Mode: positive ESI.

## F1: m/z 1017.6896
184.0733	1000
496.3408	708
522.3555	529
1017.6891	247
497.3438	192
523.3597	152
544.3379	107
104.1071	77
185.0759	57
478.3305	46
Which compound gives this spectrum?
Unassigned. Retention time: 426 s.

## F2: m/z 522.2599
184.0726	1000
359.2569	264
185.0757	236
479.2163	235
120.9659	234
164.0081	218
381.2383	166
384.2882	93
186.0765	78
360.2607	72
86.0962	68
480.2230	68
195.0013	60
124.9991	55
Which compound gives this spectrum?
Composition C25H42NNaO7P+; not identified further. Likely class: Glycerophospholipids. Another ion of the same compound would help confirm this. (p = 0.97). Retention time: 384 s.

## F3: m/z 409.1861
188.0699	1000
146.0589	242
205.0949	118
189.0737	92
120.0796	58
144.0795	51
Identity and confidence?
Composition C22H25N4O4+; not identified further. Likely class: Indoles and derivatives. (p = 0.99). Retention time: 60 s.
Possible structures for C11H12N2O2 [2M+H]+ (probability): Tryptophan, NC(Cc1c[nH]c2ccccc12)C(=O)O, p=30% | something else, p=70%

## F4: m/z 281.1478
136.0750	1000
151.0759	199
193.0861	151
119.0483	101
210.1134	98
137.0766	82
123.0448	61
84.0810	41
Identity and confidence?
No annotation. Retention time: 182 s.

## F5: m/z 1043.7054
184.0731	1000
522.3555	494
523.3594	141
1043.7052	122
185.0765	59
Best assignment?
Composition C52H105N2O14P2+; not identified further. Likely class: Glycerophospholipids. (p = 0.90). Retention time: 425 s.

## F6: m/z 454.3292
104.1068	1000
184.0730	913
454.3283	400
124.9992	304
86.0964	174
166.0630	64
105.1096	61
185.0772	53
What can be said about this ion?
Composition C22H49NO6P+; not identified further. Likely class: Glycerophospholipids. (p = 1.00). Retention time: 394 s.

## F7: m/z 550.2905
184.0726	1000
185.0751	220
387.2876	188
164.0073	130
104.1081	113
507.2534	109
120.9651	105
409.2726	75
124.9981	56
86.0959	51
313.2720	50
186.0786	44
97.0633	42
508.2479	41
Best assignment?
Composition C27H46NNaO7P+; not identified further. Likely class: Glycerophospholipids. (p = 0.98). Retention time: 420 s.

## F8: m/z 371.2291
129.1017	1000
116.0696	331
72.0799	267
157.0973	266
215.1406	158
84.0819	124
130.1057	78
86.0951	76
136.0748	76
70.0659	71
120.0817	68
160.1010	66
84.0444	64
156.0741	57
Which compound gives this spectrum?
Ion C17H31N4O5+, likely [M+H]+ of C17H30N4O5; structure open. (p = 0.98). Retention time: 190 s.
Possible structures for C17H30N4O5 [M+H]+ (probability): CC(C)C(NC(=O)CN)C(=O)NC(C(=O)N1CCCC1C(=O)O)C(C)C (in silico), p=18% | something else, p=82%

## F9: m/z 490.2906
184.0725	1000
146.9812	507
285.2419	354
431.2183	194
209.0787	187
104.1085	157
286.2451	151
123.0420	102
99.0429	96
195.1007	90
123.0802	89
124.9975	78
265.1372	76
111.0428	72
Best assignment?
Composition C22H46NNaO7P+; not identified further. Likely class: Glycerophospholipids. (p = 1.00). Retention time: 379 s.

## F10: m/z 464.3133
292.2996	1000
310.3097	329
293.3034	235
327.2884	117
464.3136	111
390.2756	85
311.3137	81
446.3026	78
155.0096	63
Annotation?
Ion C23H47NO6P+, likely [M+H]+ of C23H46NO6P; structure open. Likely class: Glycerophospholipids. (p = 0.99). Retention time: 436 s.
Possible structures for C23H46NO6P [M+H]+ (probability): CCCCCC=CCC=CCCCCCCCCNCCOP(=O)(O)OCC(O)CO (in silico), p=14% | something else, p=86%

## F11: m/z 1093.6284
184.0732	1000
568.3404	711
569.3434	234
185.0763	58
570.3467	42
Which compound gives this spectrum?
Unassigned. Retention time: 404 s.

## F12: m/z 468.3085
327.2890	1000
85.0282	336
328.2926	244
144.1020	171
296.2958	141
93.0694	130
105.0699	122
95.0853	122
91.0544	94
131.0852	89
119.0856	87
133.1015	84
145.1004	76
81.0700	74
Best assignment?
Lipid: LPE 17:0 (C22H46NO7P, [M+H]+). The spectrum gives chain length, not branching or attachment site. Retention time: 434 s.

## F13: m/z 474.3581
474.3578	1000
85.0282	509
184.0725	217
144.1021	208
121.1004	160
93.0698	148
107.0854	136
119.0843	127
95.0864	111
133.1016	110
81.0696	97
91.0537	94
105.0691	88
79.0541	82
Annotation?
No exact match. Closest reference: CAR 20:4 ([M+H]+ 448.3421), shifted by +26.0157 (+C2H2). 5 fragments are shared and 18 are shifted. So [M+H]+ of C29H47NO4. The formula is firmer than the structure. Retention time: 445 s.

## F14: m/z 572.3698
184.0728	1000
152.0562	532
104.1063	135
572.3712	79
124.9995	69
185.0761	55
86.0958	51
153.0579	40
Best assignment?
Lipid LPC 22:4 (C30H54NO7P, [M+H]+); chains and positions are not fixed. (p = 0.94). Retention time: 438 s.

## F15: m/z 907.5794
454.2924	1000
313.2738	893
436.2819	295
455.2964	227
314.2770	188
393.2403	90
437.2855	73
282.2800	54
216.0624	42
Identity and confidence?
Composition C42H89N2O14P2+; not identified further. Likely class: Glycerophospholipids. (p = 1.00). Retention time: 416 s.

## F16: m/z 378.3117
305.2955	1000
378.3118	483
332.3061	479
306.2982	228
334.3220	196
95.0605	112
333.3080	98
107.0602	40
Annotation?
Ion C22H40N3O2+, likely [M+H]+ of C22H39N3O2; structure open. Likely class: Carboxylic acids and derivatives. (p = 0.97). Retention time: 367 s.
Possible structures for C22H39N3O2 [M+H]+ (probability): CCCCCCCCCCCCCCCC1NC(C(=O)O)Cc2[nH]cnc21 (in silico), p=19% | something else, p=81%

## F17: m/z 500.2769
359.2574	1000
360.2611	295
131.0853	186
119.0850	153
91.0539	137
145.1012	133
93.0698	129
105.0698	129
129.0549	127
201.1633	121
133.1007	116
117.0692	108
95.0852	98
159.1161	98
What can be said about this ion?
LPE 20:5, C25H42NO7P, [M+H]+; lysophosphatidylethanolamine by its class-specific fragments. The chain is known only by its carbons and double bonds. Retention time: 383 s.

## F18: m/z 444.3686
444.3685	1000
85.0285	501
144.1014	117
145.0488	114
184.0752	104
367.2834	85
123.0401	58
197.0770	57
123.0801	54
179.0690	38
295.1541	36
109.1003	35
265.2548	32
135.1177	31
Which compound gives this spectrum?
[M+H]+ of CAR 18:0;O, C25H49NO5 (rule-based lipid annotation). Retention time: 446 s.

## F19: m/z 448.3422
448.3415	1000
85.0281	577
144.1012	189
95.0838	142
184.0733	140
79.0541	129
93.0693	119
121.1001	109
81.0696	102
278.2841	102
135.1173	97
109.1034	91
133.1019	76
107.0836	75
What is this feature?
[M+H]+ of CAR 20:4, C27H45NO4 (rule-based lipid annotation). The chain is known only by its carbons and double bonds. Retention time: 429 s.

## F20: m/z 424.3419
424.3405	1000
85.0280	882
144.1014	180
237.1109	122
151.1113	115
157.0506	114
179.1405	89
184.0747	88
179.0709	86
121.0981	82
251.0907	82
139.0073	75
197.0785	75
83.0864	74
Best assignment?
Composition C25H46NO4+; not identified further. Likely class: Fatty Acyls. (p = 0.99). Retention time: 436 s.

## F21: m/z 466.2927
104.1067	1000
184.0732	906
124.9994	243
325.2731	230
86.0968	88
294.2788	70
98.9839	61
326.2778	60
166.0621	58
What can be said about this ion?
Composition C22H45NO7P+; not identified further. Likely class: Glycerophospholipids. (p = 1.00). Retention time: 412 s.

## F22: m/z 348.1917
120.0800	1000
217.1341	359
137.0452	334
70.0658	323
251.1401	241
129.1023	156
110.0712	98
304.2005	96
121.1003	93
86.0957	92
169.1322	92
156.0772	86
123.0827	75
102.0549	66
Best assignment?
Ion C18H26N3O4+, likely [M+H]+ of C18H25N3O4; structure open. (p = 0.94). Retention time: 215 s.

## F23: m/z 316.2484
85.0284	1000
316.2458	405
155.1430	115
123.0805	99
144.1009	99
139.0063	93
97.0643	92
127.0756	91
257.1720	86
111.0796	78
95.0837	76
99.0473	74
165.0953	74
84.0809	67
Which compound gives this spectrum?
Composition C17H34NO4+; not identified further. Likely class: Fatty Acyls. (p = 1.00). Retention time: 327 s.

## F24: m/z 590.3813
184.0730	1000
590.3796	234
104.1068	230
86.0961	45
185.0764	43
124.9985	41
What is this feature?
Ion C30H57NO8P+, likely [M+H]+ of C30H56NO8P; structure open. Likely class: Glycerophospholipids. (p = 0.98). Retention time: 446 s.
Possible structures for C30H56NO8P [M+H]+ (probability): CCCCCc1oc(CCCCCCCCCCC(=O)OCC(O)COP(=O)([O-])OCC[N+](C)(C)C)c(C)c1C (in silico), p=13% | CCCCCc1oc(CCCCCCCCCCC(=O)OC(CO)COP(=O)([O-])OCC[N+](C)(C)C)c(C)c1C (in silico), p=7% | something else, p=80%

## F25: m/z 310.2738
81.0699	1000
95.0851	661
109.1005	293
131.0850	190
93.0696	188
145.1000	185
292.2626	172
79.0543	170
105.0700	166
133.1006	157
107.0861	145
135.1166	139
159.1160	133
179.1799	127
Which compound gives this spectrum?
Composition C19H36NO2+; not identified further. (p = 1.00). Retention time: 387 s.

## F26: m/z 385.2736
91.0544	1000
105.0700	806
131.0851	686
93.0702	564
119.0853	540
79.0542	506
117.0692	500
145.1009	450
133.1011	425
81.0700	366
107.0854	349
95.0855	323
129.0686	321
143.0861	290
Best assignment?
Composition C25H37O3+; not identified further. (p = 1.00). Retention time: 401 s.

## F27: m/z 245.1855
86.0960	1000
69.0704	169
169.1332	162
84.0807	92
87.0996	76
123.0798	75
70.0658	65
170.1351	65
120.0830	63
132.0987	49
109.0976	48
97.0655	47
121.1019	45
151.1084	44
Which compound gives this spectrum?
Ion C12H25N2O3+, likely [M+H]+ of C12H24N2O3; structure open. Likely class: Carboxylic acids and derivatives. (p = 0.94). Retention time: 167 s.

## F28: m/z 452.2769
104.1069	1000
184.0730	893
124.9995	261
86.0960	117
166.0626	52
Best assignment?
lysophosphatidylcholine; LPC 13:1; C21H42NO7P; [M+H]+. Double-bond position and branching are not determined. Retention time: 393 s.

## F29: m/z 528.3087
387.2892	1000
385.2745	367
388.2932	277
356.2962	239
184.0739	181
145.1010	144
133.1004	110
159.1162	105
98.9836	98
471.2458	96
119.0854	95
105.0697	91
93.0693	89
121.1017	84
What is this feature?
Composition C27H47NO7P+; not identified further. Likely class: Glycerophospholipids. (p = 1.00). Retention time: 415 s.

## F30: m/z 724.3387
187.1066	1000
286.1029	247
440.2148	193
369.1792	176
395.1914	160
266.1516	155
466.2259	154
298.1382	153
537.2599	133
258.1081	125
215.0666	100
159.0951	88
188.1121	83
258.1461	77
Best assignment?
Not annotated. Retention time: 211 s.

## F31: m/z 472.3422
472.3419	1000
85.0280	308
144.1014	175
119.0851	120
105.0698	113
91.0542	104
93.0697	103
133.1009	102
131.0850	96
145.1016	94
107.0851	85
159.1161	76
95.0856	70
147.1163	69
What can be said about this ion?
Composition C29H46NO4+; not identified further. (p = 1.00). Retention time: 432 s.

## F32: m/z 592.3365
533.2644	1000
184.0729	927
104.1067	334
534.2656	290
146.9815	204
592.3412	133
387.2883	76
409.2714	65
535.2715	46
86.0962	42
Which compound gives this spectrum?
Composition C30H52NNaO7P+; not identified further. Likely class: Glycerophospholipids. (p = 0.97). Retention time: 427 s.

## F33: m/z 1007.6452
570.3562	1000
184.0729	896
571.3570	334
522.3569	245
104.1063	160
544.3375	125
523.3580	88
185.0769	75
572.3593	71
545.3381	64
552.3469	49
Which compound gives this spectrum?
Unassigned. Retention time: 428 s.

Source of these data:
Species named by the depositors: Homo sapiens
Mass spectrometer: maXis
Study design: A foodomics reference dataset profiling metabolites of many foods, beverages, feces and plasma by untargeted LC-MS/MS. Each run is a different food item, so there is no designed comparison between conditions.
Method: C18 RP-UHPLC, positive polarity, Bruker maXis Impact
Extract: ethanol
Material: anchovies
Data set: CIAO C18-LC-MS/MS Positive Polarity
